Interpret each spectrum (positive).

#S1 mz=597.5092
{"peak_list": [[147.1163,20],[149.1313,18],[151.1111,18],[161.1318,23],[163.1478,17],[165.1271,18],[167.1427,13,"C11H19O+"],[175.1476,20],[179.1422,22,"C12H19O+"],[179.1785,12,"C13H23+"],[189.1636,14,"C14H21+"],[193.1583,17,"C13H21O+"],[207.1745,12],[245.2263,74,"C18H29+"],[246.2298,15],[263.2368,100,"C18H31O+"],[264.2404,18],[281.2474,37]]}
Annotation: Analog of *OC(CC=CCCCCCCCC(=O)O)CCCCCC with * = one 18:1 acyl chain; mass difference +34.0055, +H2O2. (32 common, 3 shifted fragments) Likely C36H68O6, observed as [M+H]+. Most simply two hydroxyls across a double bond, position undetermined. The scaffold is a hypothesis. It comes off at 2.8 min.

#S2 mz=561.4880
{"peak_list": [[147.1162,53],[149.1319,42],[151.1114,29],[151.1474,21,"C11H19+"],[161.1323,54],[163.1472,35],[165.1271,31],[175.1476,43],[179.1430,29,"C12H19O+"],[189.1636,28,"C14H21+"],[193.1585,22,"C13H21O+"],[221.2268,17,"C16H29+"],[245.2263,97,"C18H29+"],[246.2292,19],[263.2369,100,"C18H31O+"],[264.2405,21],[543.4774,24,"C36H63O3+ loss of H2O"],[561.4881,66,"precursor"]]}
Annotation: Ion formula C36H65O4+; adduct and structure open. Likely class: Fatty Acyls. It comes off at 4.5 min.

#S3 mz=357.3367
{"peak_list": [[149.1318,100],[150.1359,9],[153.1273,43],[163.1478,59],[164.1515,9],[165.1635,8,"C12H21+"],[167.1427,31,"C11H19O+"],[171.1384,10,"C10H19O2+"],[177.1635,45,"C13H21+"],[178.1660,9],[181.1585,20,"C12H21O+"],[191.1794,40,"C14H23+"],[195.1745,14,"C13H23O+"],[205.1953,12],[247.2419,87],[248.2452,19],[265.2528,54],[266.2556,11]]}
Annotation: Likely formula C22H44O3 ([M+H]+, ion C22H45O3+). Likely class: Fatty Acyls. It comes off at 5.2 min.

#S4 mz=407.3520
{"peak_list": [[145.0998,16],[146.1177,31],[147.1171,19],[149.1303,24],[151.1111,77],[161.1327,39],[163.1104,11],[163.1476,14],[165.1269,19],[171.1181,16],[173.1301,10],[179.1421,14,"C12H19O+"],[217.1941,10,"C16H25+"],[249.2211,19,"C17H29O+"],[259.2036,13],[277.2158,100],[278.2161,13],[405.2971,26]]}
Annotation: Likely formula C26H46O3 ([M+H]+, ion C26H47O3+). Likely class: Fatty Acyls. It comes off at 5.3 min.

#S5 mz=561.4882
{"peak_list": [[147.1162,52],[149.1319,47],[151.1109,41],[161.1319,64],[163.1476,34],[165.1267,29],[175.1477,37],[179.1424,31,"C12H19O+"],[189.1630,20,"C14H21+"],[245.2263,78,"C18H29+"],[246.2289,21],[263.2366,100,"C18H31O+"],[277.2156,43],[349.1989,20],[357.2791,20],[543.4769,22,"C36H63O3+ loss of H2O"],[559.3597,27],[561.4879,61,"precursor"]]}
Annotation: Ion formula C36H65O4+; adduct and structure open. Likely class: Fatty Acyls. It comes off at 4.4 min.

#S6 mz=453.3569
{"peak_list": [[147.1158,31],[149.1319,100],[151.1100,28],[153.1279,16],[155.1060,56,"C9H15O2+"],[159.1164,32],[161.1322,35],[163.1481,18],[165.1267,26],[173.1181,21],[175.1472,19],[177.1257,43],[179.1448,24],[193.1560,16],[195.1378,17,"C12H19O2+"],[245.2271,22,"C18H29+"],[277.2164,65],[417.3338,21,"C27H45O3+ loss of 2 H2O"]]}
Annotation: Likely formula C27H48O5 ([M+H]+, ion C27H49O5+). It comes off at 4.7 min.

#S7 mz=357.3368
{"peak_list": [[149.1318,100],[150.1349,10],[151.1477,7,"C11H19+"],[153.1274,39],[163.1476,60],[164.1519,6],[165.1621,7],[167.1430,33,"C11H19O+"],[177.1637,47,"C13H21+"],[181.1599,23],[191.1794,30,"C14H23+"],[195.1746,13,"C13H23O+"],[205.1966,13],[209.1898,15],[247.2430,85],[248.2457,20],[265.2528,42],[266.2549,11]]}
Annotation: Likely formula C22H44O3 ([M+H]+, ion C22H45O3+). Likely class: Fatty Acyls. It comes off at 5.2 min.

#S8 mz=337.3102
{"peak_list": [[147.1163,100],[149.1317,47],[151.1113,26],[151.1473,15,"C11H19+"],[161.1320,82],[163.1474,34],[165.1267,22],[165.1633,13,"C12H21+"],[175.1481,48],[179.1433,17,"C12H19O+"],[179.1785,14,"C13H23+"],[189.1641,27],[193.1588,12,"C13H21O+"],[219.2104,15,"C16H27+"],[221.2256,12,"C16H29+"],[245.2265,75],[246.2299,16],[263.2372,44,"C18H31O+ loss of C4H10O"]]}
Annotation: Likely formula C22H40O2 ([M+H]+, ion C22H41O2+). Likely class: Fatty Acyls. It comes off at 5.0 min.

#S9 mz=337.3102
{"peak_list": [[147.1163,100],[149.1320,47],[151.1115,33],[151.1482,13,"C11H19+"],[153.1265,12],[161.1316,72],[163.1484,33],[165.1273,22],[165.1628,15,"C12H21+"],[175.1480,39],[177.1629,10,"C13H21+"],[179.1443,13],[189.1627,30],[219.2113,14,"C16H27+"],[221.2267,18,"C16H29+"],[245.2263,79],[246.2302,12],[263.2370,38,"C18H31O+ loss of C4H10O"]]}
Annotation: Likely formula C22H40O2 ([M+H]+, ion C22H41O2+). Likely class: Fatty Acyls. It comes off at 5.0 min.

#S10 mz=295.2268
{"peak_list": [[145.1005,30],[147.1162,83],[149.1318,35],[151.1111,100],[157.1018,16,"C12H13+"],[159.1168,24],[161.1322,54],[163.1112,36],[165.1270,50],[171.1171,18],[175.1461,24],[177.1259,52],[179.1428,30,"C12H19O+"],[185.1315,15],[249.2216,16,"C17H29O+ loss of CH2O2"],[277.2155,74],[278.2191,14],[293.2109,14]]}
Annotation: Likely formula C18H30O3 ([M+H]+, ion C18H31O3+). It comes off at 2.7 min.

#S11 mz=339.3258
{"peak_list": [[147.1170,15],[149.1319,100],[150.1351,23],[151.1476,14,"C11H19+"],[153.1269,55],[161.1295,14],[163.1482,59],[165.1633,17,"C12H21+"],[167.1430,40,"C11H19O+"],[177.1632,50,"C13H21+"],[181.1586,31,"C12H21O+"],[191.1788,37],[195.1744,18,"C13H23O+"],[205.1947,27],[247.2426,76],[248.2451,20],[265.2506,33],[277.2175,18]]}
Annotation: Likely formula C22H42O2 ([M+H]+, ion C22H43O2+). Likely class: Fatty Acyls. It comes off at 5.1 min.

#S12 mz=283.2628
{"peak_list": [[147.1163,94],[149.1320,100],[150.1345,21],[151.1123,27],[151.1476,16,"C11H19+"],[153.1275,29],[161.1313,41],[163.1476,68],[165.1632,15,"C12H21+"],[167.1431,14,"C11H19O+"],[175.1468,39],[177.1639,19],[181.1576,18,"C12H21O+"],[189.1647,24],[191.1791,16],[245.2271,28],[246.2305,13],[247.2414,26,"C18H31+ loss of 2 H2O"]]}
Annotation: Likely formula C18H34O2 ([M+H]+, ion C18H35O2+). Likely class: Fatty Acyls. It comes off at 2.6 min.

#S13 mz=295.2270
{"peak_list": [[147.1166,100],[149.1322,61],[151.1115,58],[161.1321,70],[162.1350,15],[163.1471,31],[165.1286,28],[165.1638,16,"C12H21+"],[167.1419,16,"C11H19O+"],[175.1473,48],[177.1634,15,"C13H21+"],[179.1411,18],[179.1794,15,"C13H23+"],[189.1644,30],[245.2269,57],[263.2401,24],[277.2153,19],[293.2106,19]]}
Annotation: Likely formula C18H30O3 ([M+H]+, ion C18H31O3+). It comes off at 5.5 min.

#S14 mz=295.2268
{"peak_list": [[145.1003,25],[147.1170,50],[149.0973,17],[149.1302,20],[151.1114,100],[153.1259,20],[159.1166,26],[161.1333,23],[163.1103,22],[163.1477,12],[165.1268,38],[171.1156,15],[177.1271,51,"C12H17O+"],[179.1423,14,"C12H19O+"],[249.2238,22],[259.2023,12],[277.2178,51],[293.2119,70]]}
Annotation: Ion formula C18H31O3+; adduct and structure open. It comes off at 2.1 min.

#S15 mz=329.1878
{"peak_list": [[145.1004,70],[147.1160,100],[149.0968,41,"C10H13O+"],[149.1309,32],[151.1110,62],[159.1161,71],[161.1317,36],[165.1281,34],[171.1162,23,"C13H15+"],[173.1313,31,"C13H17+"],[175.1123,21,"C12H15O+"],[177.1287,32],[185.0730,99,"C11H14K+"],[187.0873,59,"C11H16K+"],[219.1367,22,"C14H19O2+"],[275.2020,79],[277.2164,31],[311.1776,26,"C19H28KO+ loss of H2O"]]}
Annotation: Ion formula C19H30KO2+; adduct and structure open. This ion alone may not settle the call. It comes off at 3.2 min.

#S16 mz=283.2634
{"peak_list": [[149.1319,100],[150.1355,9],[153.1271,29],[163.1480,62],[164.1518,19],[165.1649,6],[167.1426,26,"C11H19O+"],[177.1640,35],[178.1664,6],[181.1581,11,"C12H21O+"],[191.1795,16],[192.1828,5],[195.1719,12],[205.1921,9],[209.1893,8,"C14H25O+ loss of C4H10O"],[247.2427,31,"C18H31+ loss of 2 H2O"],[248.2482,5],[265.2519,4,"C18H33O+ loss of H2O"]]}
Annotation: Likely formula C18H34O2 ([M+H]+, ion C18H35O2+). Likely class: Fatty Acyls. It comes off at 3.2 min.

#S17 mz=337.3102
{"peak_list": [[147.1162,100],[149.1313,55],[151.1106,44],[151.1469,17,"C11H19+"],[161.1320,69],[163.1474,45],[165.1276,27],[165.1625,15],[175.1479,47],[179.1430,26,"C12H19O+"],[179.1794,14,"C13H23+"],[189.1637,19],[193.1573,18],[221.2261,16,"C16H29+"],[245.2267,74],[246.2306,13],[263.2372,37,"C18H31O+ loss of C4H10O"],[277.2177,33]]}
Annotation: Likely formula C22H40O2 ([M+H]+, ion C22H41O2+). Likely class: Fatty Acyls. It comes off at 4.9 min.

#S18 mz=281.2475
{"peak_list": [[147.1161,100],[149.1322,36],[151.1112,26],[151.1488,17,"C11H19+"],[161.1319,53],[162.1354,11],[163.1483,21],[165.1274,19],[167.1427,11,"C11H19O+"],[175.1475,42],[179.1424,13,"C12H19O+"],[179.1788,9,"C13H23+"],[181.1589,10,"C12H21O+"],[189.1630,18],[203.1796,10,"C15H23+ loss of C3H10O2"],[219.2113,10,"C16H27+ loss of C2H6O2"],[245.2253,40,"C18H29+ loss of 2 H2O"],[263.2382,14]]}
Annotation: Likely formula C18H32O2 ([M+H]+, ion C18H33O2+). It comes off at 4.5 min.

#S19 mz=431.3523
{"peak_list": [[145.1015,35],[147.1166,77],[149.1310,58],[159.1152,44],[161.1315,76],[163.1472,50],[175.1472,50],[177.1255,27],[187.1473,27,"C14H19+"],[189.1654,29],[201.1628,66,"C15H21+"],[215.1795,51,"C16H23+"],[229.1588,25,"C16H21O+"],[229.1959,27],[243.2111,33,"C18H27+"],[339.2688,27],[413.3418,100,"C28H45O2+ loss of H2O"],[414.3426,31]]}
Annotation: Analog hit: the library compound | COC(=O)CCC(C)C1CCC2C3C(O)CC4CC(O)CCC4(C)C3CCC12C | [M+H-H2O]+ | delta +42.0470 | +C3H6. (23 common, 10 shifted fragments) That gives C28H47O3+. The formula is firmer than the structure. It comes off at 3.7 min.

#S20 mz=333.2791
{"peak_list": [[145.1004,49],[147.1161,100],[149.1321,75],[157.1007,24,"C12H13+"],[159.1161,29],[161.0959,27,"C11H13O+"],[161.1317,61],[163.1464,32],[171.1155,39],[175.1112,24,"C12H15O+"],[175.1472,50],[185.1316,17],[189.1270,20,"C13H17O+"],[217.1948,36,"C16H25+"],[241.1943,16],[259.2057,19,"C18H27O+ loss of C4H10O"],[277.2167,31],[333.2777,15,"precursor"]]}
Annotation: Ion formula C22H37O2+; adduct and structure open. It comes off at 5.5 min.

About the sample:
Mass spectrometer: maXis
Study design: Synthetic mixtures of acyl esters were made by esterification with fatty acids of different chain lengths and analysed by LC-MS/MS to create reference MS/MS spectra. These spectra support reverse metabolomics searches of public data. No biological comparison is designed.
Material: synthetic acyl ester mixture with fatty acid C18:2
Run type: standard
Method: LC-MS/MS, maXis Q-ToF, positive mode
Project: Synthetic mixtures of acyl esters
